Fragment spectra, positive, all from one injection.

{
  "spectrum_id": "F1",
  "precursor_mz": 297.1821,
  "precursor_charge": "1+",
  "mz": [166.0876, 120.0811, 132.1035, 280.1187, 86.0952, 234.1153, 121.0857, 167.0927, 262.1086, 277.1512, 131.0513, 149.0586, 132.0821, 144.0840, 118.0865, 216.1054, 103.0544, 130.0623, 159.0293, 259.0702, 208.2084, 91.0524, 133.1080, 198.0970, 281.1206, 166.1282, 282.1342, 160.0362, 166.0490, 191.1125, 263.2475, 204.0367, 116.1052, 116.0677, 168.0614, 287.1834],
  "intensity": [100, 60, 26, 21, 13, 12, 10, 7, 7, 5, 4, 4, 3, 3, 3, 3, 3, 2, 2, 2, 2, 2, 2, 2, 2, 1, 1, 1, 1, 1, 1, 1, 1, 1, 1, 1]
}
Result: Composition C15H25N2O4+; not identified further. Likely class: Carboxylic acids and derivatives. Estimated probability 0.99. Retention time: 0.4 min.
Annotated peaks: 234.1153 = C13H16NO3+; 166.0876 = C9H12NO2+; 132.1035 = C6H14NO2+; 120.0811 = C8H10N+; 86.0952 = C5H12N+

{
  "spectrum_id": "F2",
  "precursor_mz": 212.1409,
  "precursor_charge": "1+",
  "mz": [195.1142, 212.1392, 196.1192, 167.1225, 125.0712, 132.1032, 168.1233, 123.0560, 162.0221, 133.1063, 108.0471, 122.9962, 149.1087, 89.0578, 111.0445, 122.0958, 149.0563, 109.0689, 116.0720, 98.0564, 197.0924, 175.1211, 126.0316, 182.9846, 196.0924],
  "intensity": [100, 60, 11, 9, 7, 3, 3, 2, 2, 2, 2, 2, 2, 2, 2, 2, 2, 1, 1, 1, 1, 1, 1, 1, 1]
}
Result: Composition C10H18N3O2+; not identified further. Estimated probability 0.99. Retention time: 0.6 min.
Annotated peaks: 212.1392 = C10H18N3O2+ (precursor); 195.1142 = C10H15N2O2+; 125.0712 = C6H9N2O+
Possible structures (probability): 17% O=C1C2CCCN2C(=O)C2CCCN12 as [M+NH4]+; 4% NCCCC1NC(=O)C2CCCN2C1=O as [M+H]+; 79% other

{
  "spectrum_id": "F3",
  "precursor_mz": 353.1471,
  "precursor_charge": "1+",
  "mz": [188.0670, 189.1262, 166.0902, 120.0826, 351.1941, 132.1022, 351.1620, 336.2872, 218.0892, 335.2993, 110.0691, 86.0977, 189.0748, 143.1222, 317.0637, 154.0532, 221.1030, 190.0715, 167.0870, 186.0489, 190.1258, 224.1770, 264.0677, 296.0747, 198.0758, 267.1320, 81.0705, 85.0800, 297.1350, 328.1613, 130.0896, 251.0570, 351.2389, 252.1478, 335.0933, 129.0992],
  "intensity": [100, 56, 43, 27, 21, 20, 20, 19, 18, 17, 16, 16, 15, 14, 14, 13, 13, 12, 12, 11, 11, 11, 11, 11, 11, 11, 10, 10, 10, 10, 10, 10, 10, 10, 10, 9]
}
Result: Composition C18H22N2NaO4+; not identified further. This ion alone may not settle the call. Estimated probability 0.94. Retention time: 1.0 min.
Annotated peaks: 188.0670 = C9H11NNaO2+; 167.0870 = C13H11+; 132.1022 = C6H14NO2+; 120.0826 = C8H10N+; 86.0977 = C5H12N+; 81.0705 = C6H9+

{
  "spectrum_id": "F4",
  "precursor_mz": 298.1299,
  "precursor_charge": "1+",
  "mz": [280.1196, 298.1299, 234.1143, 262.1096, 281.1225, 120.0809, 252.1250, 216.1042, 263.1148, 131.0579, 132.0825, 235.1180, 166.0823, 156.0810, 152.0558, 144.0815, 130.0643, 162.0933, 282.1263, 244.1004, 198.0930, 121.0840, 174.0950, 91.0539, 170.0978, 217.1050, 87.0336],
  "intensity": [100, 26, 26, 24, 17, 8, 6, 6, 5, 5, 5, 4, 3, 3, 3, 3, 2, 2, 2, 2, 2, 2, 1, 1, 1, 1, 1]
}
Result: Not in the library, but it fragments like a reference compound (O=CC(NC(Cc1ccccc1)C(=O)O)C(O)C(O)C(O)CO) offset by -30.0106 = -CH2O. That gives C14H19NO6 ([M+H]+). Treat the relationship as a lead only. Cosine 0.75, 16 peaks. Retention time: 1.6 min.
Annotated peaks: 298.1299 = C14H20NO6+ (precursor); 280.1196 = C14H18NO5+; 262.1096 = C14H16NO4+; 252.1250 = C13H18NO4+; 234.1143 = C13H16NO3+; 216.1042 = C13H14NO2+; 198.0930 = C13H12NO+; 170.0978 = C12H12N+; 162.0933 = C10H12NO+; 156.0810 = C11H10N+; 144.0815 = C10H10N+; 132.0825 = C9H10N+; 130.0643 = C9H8N+; 120.0809 = C8H10N+; 91.0539 = C7H7+

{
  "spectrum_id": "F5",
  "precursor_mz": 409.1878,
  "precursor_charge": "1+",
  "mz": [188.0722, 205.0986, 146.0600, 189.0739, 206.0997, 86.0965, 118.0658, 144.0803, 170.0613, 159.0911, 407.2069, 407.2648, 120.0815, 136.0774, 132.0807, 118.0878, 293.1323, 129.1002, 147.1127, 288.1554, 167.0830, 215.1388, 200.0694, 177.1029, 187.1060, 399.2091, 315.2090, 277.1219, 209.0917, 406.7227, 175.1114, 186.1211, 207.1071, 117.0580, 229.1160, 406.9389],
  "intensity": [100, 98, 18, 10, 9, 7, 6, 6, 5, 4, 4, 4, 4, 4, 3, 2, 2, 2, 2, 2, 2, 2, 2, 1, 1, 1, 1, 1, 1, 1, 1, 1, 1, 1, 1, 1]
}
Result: Composition C22H25N4O4+; not identified further. Likely class: Indoles and derivatives. Estimated probability 0.99. Retention time: 1.8 min.
Annotated peaks: 205.0986 = C11H13N2O2+; 188.0722 = C11H10NO2+; 170.0613 = C11H8NO+; 159.0911 = C10H11N2+; 146.0600 = C9H8NO+; 144.0803 = C10H10N+; 118.0658 = C8H8N+; 86.0965 = C5H12N+

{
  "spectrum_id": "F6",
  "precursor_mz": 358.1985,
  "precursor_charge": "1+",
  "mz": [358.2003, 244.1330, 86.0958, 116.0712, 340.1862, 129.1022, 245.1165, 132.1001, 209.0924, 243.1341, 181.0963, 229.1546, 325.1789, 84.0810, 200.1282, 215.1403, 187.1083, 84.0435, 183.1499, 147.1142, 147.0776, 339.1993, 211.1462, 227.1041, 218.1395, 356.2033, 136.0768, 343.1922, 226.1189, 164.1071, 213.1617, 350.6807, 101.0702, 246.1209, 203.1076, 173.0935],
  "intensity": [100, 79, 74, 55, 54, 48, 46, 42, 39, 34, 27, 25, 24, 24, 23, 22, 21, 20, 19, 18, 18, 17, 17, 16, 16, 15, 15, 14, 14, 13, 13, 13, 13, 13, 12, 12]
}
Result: Likely formula C16H27N3O6 ([M+H]+, ion C16H28N3O6+). Estimated probability 0.91. Retention time: 1.9 min.
Annotated peaks: 358.2003 = C16H28N3O6+ (precursor); 340.1862 = C16H26N3O5+; 245.1165 = C15H17O3+; 244.1330 = C15H18NO2+; 243.1341 = C11H19N2O4+; 229.1546 = C11H21N2O3+; 227.1041 = C10H15N2O4+; 226.1189 = C10H16N3O3+; 218.1395 = C10H20NO4+; 215.1403 = C10H19N2O3+; 213.1617 = C11H21N2O2+; 211.1462 = C11H19N2O2+; 209.0924 = C10H13N2O3+; 203.1076 = C13H15O2+; 200.1282 = C10H18NO3+; 187.1083 = C8H15N2O3+; 183.1499 = C10H19N2O+; 181.0963 = C9H13N2O2+; 173.0935 = C7H13N2O3+; 164.1071 = C10H14NO+; 147.1142 = C6H15N2O2+; 147.0776 = C5H11N2O3+; 136.0768 = C8H10NO+; 129.1022 = C6H13N2O+; 116.0712 = C5H10NO2+; 101.0702 = C4H9N2O+; 86.0958 = C5H12N+; 84.0810 = C5H10N+; 84.0435 = C4H6NO+

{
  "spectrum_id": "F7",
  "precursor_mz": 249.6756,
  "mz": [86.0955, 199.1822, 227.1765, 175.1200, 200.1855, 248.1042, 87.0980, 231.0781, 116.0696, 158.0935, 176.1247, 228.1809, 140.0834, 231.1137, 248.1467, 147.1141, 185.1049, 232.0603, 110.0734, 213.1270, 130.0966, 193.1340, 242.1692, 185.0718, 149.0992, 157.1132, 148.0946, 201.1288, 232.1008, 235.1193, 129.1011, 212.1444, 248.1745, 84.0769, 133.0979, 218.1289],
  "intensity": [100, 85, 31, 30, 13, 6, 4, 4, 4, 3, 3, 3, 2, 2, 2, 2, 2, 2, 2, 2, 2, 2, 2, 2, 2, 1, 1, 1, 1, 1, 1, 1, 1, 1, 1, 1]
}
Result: Not annotated. Retention time: 1.9 min.

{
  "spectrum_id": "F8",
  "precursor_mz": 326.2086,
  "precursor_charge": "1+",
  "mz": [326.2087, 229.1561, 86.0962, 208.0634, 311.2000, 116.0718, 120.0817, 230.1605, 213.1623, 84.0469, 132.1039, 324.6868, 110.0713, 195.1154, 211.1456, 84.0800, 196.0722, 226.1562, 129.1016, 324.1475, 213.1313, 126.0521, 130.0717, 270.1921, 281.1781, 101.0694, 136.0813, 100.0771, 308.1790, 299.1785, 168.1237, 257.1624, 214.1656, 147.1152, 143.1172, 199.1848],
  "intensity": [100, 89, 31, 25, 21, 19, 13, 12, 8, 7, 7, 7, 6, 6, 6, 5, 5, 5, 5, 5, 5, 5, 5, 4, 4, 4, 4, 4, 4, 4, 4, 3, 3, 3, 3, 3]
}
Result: Likely formula C16H27N3O4 ([M+H]+, ion C16H28N3O4+). Estimated probability 0.95. Retention time: 2.5 min.
Annotated peaks: 326.2087 = C16H28N3O4+ (precursor); 229.1561 = C11H21N2O3+; 226.1562 = C11H20N3O2+; 213.1623 = C11H21N2O2+; 211.1456 = C11H19N2O2+; 196.0722 = C8H10N3O3+; 195.1154 = C15H15+; 129.1016 = C6H13N2O+; 120.0817 = C8H10N+; 116.0718 = C5H10NO2+; 110.0713 = C5H8N3+; 100.0771 = C5H10NO+; 86.0962 = C5H12N+; 84.0800 = C5H10N+
Possible structures for C16H27N3O4 [M+H]+ (probability): 16% Pro-Pro-Ile, CCC(C)C(NC(=O)C1CCCN1C(=O)C1CCCN1)C(=O)O; 3% Pro-Pro-Leu, CC(C)CC(NC(=O)C1CCCN1C(=O)C1CCCN1)C(=O)O; 81% other

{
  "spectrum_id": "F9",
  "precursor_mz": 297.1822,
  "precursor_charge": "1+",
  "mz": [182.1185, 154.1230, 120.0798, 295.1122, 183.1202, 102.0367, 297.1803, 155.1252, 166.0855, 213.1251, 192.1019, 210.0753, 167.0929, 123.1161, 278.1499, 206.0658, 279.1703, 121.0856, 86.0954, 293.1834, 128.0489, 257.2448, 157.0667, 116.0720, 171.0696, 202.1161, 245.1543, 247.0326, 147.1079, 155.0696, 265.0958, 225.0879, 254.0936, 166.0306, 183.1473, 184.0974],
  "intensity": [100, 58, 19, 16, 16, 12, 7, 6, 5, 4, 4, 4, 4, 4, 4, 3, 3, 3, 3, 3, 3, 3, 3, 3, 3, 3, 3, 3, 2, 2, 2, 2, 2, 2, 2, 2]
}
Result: Likely formula C15H24N2O4 ([M+H]+, ion C15H25N2O4+). Estimated probability 0.96. Retention time: 3.0 min.
Annotated peaks: 297.1803 = C15H25N2O4+ (precursor); 213.1251 = C10H17N2O3+; 192.1019 = C11H14NO2+; 182.1185 = C10H16NO2+; 166.0855 = C9H12NO2+; 154.1230 = C9H16NO+; 120.0798 = C8H10N+

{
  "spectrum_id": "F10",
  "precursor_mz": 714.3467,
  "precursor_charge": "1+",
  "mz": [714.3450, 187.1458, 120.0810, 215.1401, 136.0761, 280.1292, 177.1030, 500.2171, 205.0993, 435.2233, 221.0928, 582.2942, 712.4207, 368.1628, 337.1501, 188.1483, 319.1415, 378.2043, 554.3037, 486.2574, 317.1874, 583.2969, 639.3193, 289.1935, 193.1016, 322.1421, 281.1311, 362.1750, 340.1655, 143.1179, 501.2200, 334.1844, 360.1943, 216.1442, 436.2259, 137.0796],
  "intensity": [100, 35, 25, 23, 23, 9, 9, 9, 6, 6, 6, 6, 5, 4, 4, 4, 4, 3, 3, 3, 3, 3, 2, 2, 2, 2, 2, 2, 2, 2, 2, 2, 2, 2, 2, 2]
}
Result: Likely formula C34H47N7O10 ([M+H]+, ion C34H48N7O10+). Estimated probability 0.95. Retention time: 3.1 min.
Annotated peaks: 714.3450 = C34H48N7O10+ (precursor); 639.3193 = C32H43N6O8+; 500.2171 = C24H30N5O7+; 221.0928 = C11H13N2O3+; 215.1401 = C10H19N2O3+; 205.0993 = C11H13N2O2+; 193.1016 = C15H13+; 187.1458 = C9H19N2O2+; 177.1030 = C10H13N2O+; 143.1179 = C7H15N2O+; 136.0761 = C8H10NO+; 120.0810 = C8H10N+

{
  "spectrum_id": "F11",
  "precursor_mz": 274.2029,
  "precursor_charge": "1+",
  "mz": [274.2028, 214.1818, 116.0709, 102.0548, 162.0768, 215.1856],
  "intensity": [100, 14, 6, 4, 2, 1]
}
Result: Likely formula C14H27NO4 ([M+H]+, ion C14H28NO4+). Estimated probability 0.99. Retention time: 3.2 min.
Annotated peaks: 274.2028 = C14H28NO4+ (precursor); 214.1818 = C12H24NO2+; 162.0768 = C6H12NO4+; 116.0709 = C5H10NO2+; 102.0548 = C4H8NO2+
Possible structures for C14H27NO4 [M+H]+ (probability): 36% 3-[2-carboxyethyl(octyl)amino]propanoic acid, CCCCCCCCN(CCC(=O)O)CCC(=O)O; 18% 3-[2-carboxyethyl(2-ethylhexyl)amino]propanoic acid, CCCCC(CC)CN(CCC(=O)O)CCC(=O)O; 46% other

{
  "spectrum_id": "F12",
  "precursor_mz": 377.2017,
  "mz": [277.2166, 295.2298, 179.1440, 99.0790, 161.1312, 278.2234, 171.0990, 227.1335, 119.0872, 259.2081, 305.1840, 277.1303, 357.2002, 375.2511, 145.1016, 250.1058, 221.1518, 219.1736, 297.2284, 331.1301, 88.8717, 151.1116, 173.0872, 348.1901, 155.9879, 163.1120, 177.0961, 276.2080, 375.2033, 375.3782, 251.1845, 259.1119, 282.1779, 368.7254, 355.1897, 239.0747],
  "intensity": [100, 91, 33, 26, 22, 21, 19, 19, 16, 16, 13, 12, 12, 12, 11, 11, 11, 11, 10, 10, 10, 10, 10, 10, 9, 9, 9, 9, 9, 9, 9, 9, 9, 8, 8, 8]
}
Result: Not annotated. Retention time: 3.9 min.

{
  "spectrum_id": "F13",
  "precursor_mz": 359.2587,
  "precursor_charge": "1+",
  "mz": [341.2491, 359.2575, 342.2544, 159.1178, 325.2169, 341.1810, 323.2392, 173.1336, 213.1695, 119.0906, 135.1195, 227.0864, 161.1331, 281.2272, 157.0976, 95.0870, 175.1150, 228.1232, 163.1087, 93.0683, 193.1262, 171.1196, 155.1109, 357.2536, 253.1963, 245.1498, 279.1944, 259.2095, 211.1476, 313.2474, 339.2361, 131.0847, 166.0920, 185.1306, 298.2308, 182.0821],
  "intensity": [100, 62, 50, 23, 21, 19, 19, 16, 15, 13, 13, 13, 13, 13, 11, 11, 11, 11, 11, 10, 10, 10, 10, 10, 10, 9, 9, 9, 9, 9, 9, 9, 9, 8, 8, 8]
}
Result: Composition C23H35O3+; not identified further. Estimated probability 0.99. Retention time: 4.4 min.
Annotated peaks: 359.2575 = C23H35O3+ (precursor); 341.2491 = C23H33O2+; 325.2169 = C22H29O2+; 323.2392 = C23H31O+; 281.2272 = C21H29+; 279.1944 = C17H27O3+; 253.1963 = C19H25+; 211.1476 = C16H19+; 173.1336 = C13H17+; 161.1331 = C12H17+; 159.1178 = C12H15+; 131.0847 = C10H11+; 95.0870 = C7H11+
Possible structures for C23H38O5 [M+H-2H2O]+ (probability): 21% Norcholic acid, CC(CC(=O)O)C1CCC2C3C(O)CC4CC(O)CCC4(C)C3CC(O)C12C; 79% other

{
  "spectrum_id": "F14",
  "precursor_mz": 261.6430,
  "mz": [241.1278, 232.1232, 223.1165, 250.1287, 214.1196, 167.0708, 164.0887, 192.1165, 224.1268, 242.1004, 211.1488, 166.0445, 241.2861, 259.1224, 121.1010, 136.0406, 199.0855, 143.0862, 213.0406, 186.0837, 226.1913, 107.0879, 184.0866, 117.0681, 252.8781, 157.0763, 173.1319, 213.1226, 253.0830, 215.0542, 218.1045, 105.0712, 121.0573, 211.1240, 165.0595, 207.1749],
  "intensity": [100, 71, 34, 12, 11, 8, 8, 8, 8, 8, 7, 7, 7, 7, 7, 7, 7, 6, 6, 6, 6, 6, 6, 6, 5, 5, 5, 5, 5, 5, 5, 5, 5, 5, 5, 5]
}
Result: No confident match or formula. Retention time: 5.1 min.

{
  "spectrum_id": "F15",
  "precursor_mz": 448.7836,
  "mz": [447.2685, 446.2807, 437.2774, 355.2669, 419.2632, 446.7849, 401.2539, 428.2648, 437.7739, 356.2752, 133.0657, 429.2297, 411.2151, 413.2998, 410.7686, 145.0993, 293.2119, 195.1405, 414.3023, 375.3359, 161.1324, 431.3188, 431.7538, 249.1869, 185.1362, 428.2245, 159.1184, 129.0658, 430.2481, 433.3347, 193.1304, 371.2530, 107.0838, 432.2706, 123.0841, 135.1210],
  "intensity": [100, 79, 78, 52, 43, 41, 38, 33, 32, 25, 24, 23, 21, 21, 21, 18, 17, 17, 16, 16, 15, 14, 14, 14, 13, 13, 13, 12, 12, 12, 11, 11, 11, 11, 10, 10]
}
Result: Not annotated. Retention time: 5.3 min.

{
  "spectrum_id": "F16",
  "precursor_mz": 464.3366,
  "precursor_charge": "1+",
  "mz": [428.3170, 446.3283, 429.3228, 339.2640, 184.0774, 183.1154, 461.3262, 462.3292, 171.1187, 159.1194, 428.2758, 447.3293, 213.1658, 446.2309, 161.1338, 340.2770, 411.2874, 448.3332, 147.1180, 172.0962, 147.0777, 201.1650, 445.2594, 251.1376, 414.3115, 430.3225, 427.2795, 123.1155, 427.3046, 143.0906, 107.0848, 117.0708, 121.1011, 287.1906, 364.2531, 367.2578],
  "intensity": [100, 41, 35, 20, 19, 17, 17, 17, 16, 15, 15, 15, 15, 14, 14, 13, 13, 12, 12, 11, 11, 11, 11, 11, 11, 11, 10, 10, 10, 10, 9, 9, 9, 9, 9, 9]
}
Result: Composition C27H46NO5+; not identified further. Likely class: Steroids and steroid derivatives. Estimated probability 0.94. Retention time: 6.1 min.
Annotated peaks: 446.3283 = C27H44NO4+; 428.3170 = C27H42NO3+; 411.2874 = C27H39O3+; 213.1658 = C16H21+; 201.1650 = C15H21+; 184.0774 = C12H10NO+; 183.1154 = C14H15+; 172.0962 = C8H14NO3+; 171.1187 = C13H15+; 161.1338 = C12H17+; 147.1180 = C11H15+; 123.1155 = C9H15+; 121.1011 = C9H13+; 117.0708 = C9H9+; 107.0848 = C8H11+
Possible structures for C27H45NO5 [M+H]+ (probability): 4% CC(CCC(=O)NCC(=O)O)C1CCCC2C3CCC4CC(O)CCC4(C)C3CC(O)C12C; 4% CC(CCC(=O)N(C)CC(=O)O)C1CCC2C3CC(O)C4CC(O)CCC4(C)C3CCC12C (in silico); 3% CC(CCC(=O)NCCC(=O)O)C1CCC2C3CC(O)C4CC(O)CCC4(C)C3CCC12C (in silico); 89% other

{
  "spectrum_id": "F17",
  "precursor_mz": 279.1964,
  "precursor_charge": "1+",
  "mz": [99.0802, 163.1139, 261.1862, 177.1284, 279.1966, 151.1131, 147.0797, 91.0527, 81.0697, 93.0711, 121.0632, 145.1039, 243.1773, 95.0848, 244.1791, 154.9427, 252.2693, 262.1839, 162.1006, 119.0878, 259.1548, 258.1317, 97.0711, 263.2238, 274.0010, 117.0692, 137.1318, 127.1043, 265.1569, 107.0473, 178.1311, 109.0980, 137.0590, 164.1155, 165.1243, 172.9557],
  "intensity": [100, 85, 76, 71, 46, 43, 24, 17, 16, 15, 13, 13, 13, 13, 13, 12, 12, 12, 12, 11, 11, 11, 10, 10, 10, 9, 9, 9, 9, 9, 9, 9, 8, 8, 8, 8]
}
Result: Composition C17H27O3+; not identified further. Estimated probability 0.99. Retention time: 7.0 min.
Annotated peaks: 279.1966 = C17H27O3+ (precursor); 261.1862 = C17H25O2+; 243.1773 = C17H23O+; 177.1284 = C12H17O+; 151.1131 = C10H15O+; 147.0797 = C10H11O+; 137.1318 = C10H17+; 137.0590 = C8H9O2+; 117.0692 = C9H9+; 99.0802 = C6H11O+; 95.0848 = C7H11+; 93.0711 = C7H9+; 81.0697 = C6H9+

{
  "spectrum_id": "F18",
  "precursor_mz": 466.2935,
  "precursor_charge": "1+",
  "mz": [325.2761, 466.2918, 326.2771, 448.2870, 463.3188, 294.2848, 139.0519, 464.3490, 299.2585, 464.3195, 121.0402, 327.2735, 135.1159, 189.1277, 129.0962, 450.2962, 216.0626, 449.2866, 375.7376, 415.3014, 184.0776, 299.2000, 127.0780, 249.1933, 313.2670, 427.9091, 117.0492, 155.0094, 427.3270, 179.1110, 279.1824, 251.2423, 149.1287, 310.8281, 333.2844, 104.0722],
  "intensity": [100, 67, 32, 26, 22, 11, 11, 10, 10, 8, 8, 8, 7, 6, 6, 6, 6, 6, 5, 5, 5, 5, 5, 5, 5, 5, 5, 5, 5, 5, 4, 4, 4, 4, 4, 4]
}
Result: Composition C22H45NO7P+; not identified further. Likely class: Glycerophospholipids. Estimated probability 1.00. Retention time: 7.2 min.
Annotated peaks: 466.2918 = C22H45NO7P+ (precursor); 448.2870 = C22H43NO6P+; 325.2761 = C20H37O3+; 299.2585 = C18H35O3+; 216.0626 = C5H15NO6P+; 189.1277 = C13H17O+; 184.0776 = C12H10NO+; 155.0094 = C3H8O5P+; 139.0519 = C4H12O3P+; 135.1159 = C10H15+

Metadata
Species: Mus musculus
MS platform: maXis
Preparation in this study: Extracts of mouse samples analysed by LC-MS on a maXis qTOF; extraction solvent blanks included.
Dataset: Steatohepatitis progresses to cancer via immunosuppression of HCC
